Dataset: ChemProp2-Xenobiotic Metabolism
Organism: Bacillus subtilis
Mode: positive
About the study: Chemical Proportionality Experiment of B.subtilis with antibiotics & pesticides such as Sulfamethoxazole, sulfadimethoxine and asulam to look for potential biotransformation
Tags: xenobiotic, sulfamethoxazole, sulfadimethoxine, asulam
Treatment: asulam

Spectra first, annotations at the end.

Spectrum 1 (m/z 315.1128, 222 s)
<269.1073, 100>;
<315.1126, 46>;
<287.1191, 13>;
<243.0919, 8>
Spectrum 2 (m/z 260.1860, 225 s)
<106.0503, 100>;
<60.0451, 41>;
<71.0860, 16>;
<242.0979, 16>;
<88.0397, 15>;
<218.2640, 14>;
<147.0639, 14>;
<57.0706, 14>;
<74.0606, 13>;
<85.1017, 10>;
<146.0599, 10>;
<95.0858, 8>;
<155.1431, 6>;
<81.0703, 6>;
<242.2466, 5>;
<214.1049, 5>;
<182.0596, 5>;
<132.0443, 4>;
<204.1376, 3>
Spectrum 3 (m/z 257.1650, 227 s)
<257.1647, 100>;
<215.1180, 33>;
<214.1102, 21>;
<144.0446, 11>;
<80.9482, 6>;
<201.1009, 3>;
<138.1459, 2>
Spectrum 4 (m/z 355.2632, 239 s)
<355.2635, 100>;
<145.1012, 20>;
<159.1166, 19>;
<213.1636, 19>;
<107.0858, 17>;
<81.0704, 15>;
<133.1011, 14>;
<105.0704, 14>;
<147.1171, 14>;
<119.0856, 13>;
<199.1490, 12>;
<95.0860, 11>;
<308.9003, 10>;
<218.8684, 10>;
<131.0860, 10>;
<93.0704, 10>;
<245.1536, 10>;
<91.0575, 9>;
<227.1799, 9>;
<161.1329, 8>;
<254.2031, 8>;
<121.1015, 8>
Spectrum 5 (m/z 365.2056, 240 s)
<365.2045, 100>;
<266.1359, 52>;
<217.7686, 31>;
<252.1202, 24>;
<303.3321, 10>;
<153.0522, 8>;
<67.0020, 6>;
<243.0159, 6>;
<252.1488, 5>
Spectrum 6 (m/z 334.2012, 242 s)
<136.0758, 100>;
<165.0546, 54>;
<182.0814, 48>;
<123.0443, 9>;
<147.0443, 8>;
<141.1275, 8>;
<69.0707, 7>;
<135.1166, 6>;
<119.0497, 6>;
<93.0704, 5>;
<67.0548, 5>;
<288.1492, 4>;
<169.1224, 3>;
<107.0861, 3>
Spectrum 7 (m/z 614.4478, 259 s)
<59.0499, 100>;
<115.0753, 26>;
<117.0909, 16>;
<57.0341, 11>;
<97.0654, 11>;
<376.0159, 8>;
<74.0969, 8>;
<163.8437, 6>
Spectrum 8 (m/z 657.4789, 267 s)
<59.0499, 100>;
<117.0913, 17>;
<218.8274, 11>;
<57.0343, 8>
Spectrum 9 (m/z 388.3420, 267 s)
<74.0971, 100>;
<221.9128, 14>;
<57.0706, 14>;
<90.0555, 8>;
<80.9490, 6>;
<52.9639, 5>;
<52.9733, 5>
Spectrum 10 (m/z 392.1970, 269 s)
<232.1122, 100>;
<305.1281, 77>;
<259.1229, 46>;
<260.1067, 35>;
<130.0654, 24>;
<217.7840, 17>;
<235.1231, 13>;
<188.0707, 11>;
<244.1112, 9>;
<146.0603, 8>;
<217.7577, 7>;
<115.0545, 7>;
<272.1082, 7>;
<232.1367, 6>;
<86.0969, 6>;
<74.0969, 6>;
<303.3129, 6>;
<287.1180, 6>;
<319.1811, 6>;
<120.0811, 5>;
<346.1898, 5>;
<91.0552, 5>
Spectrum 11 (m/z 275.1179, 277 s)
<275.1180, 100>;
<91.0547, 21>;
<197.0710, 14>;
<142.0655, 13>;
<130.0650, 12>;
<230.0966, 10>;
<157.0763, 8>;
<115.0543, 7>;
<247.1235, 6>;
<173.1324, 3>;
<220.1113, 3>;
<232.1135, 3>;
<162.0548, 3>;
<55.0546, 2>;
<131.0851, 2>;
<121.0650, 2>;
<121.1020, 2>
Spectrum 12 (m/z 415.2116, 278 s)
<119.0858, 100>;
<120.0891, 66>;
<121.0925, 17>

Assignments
1 (315.1128): C20H15N2O2+; most likely C20H14N2O2 as [M+H]+. No structure assigned. Confidence 0.90.
Candidates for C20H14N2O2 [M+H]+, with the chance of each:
  O=C(O)c1cc2c([nH]c3ccccc32)c(C=Cc2ccccc2)n1, p=0.49
  C=C(c1ccccc1)c1nc(C(=O)O)cc2c1[nH]c1ccccc12, p=0.07
  other, p=0.44
2 (260.1860): Main product ions: 106.0503 C3H8NO3+, 88.0397 C3H6NO2+, 71.0860 C5H11+, 60.0451 C2H6NO+. Ion formula C13H26NO4+; adduct and structure open. Confidence 1.00.
3 (257.1650): Assigned ions: 215.1180 C13H15N2O+, 144.0446 C9H6NO+. C16H21N2O+; most likely C16H20N2O as [M+H]+. No structure assigned. Confidence 0.73.
4 (355.2632): Ion formula C24H35O2+; adduct and structure open. Likely class: Steroids and steroid derivatives.
Candidates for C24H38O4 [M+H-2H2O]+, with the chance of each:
  Apocholic acid, CC(CCC(=O)O)C1CCC2=C3CCC4CC(O)CCC4(C)C3CC(O)C21C, p=0.33
  CC(CCC(=O)O)C1CCC2C3C(O)CC4CCC=CC4(C)C3CC(O)C12C, p=0.11
  other, p=0.56
5 (365.2056): Main product ions: 266.1359 C12H21NNaO4+, 252.1202 C11H19NNaO4+, 153.0522 C6H10NaO3+, 67.0020 H3O4+. C17H30N2NaO5+; most likely C17H30N2O5 as [M+Na]+. No structure assigned. Likely class: Carboxylic acids and derivatives. Confidence 0.96.
Candidates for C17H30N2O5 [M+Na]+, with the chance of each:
  CCC(C)C(NC(=O)C(=O)CC(C)C)C(=O)NC(C(=O)O)C(C)C (in silico), p=0.06
  CC(C)CC(=O)C(=O)NC(CC(C)C)C(=O)NC(C(=O)O)C(C)C (in silico), p=0.06
  other, p=0.88
6 (334.2012): C19H28NO4+; most likely C19H27NO4 as [M+H]+. No structure assigned. Likely class: Carboxylic acids and derivatives.
7 (614.4478): C30H64NO11+; most likely C30H60O11 as [M+NH4]+. No structure assigned. Likely class: Organooxygen compounds.
Candidates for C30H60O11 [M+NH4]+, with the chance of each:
  CC(O)COC(C)COC(C)COC(C)COC(C)COC(C)COC(C)COC(C)COC(C)COCC1CO1 (in silico), p=0.16
  CC(CO)OCC(C)OCC(C)OCC(C)OCC(C)OCC(C)OCC(C)OCC(C)OCC(C)OCC1CO1 (in silico), p=0.06
  other, p=0.78
8 (657.4789): Fragments: 117.0913 C6H13O2+, 59.0499 C3H7O+, 57.0343 C3H5O+. PPG (11), CC(O)COC(C)COC(C)COC(C)COC(C)COC(C)COC(C)COC(C)COC(C)COC(C)COC(C)CO; C33H68O12, [M+H]+. No standard was run. Likely class: Organooxygen compounds. Confidence 0.95.
Candidates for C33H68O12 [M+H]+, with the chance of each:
  PPG (11), CC(O)COC(C)COC(C)COC(C)COC(C)COC(C)COC(C)COC(C)COC(C)COC(C)COC(C)CO, p=0.95
  other, p=0.05
9 (388.3420): Ion formula C22H46NO4+; adduct and structure open.
10 (392.1970): C23H26N3O3+; most likely C23H25N3O3 as [M+H]+. No structure assigned.
11 (275.1179): C18H15N2O+; most likely C18H14N2O as [M+H]+. No structure assigned.
12 (415.2116): Ion formula C24H31O6+; adduct and structure open.
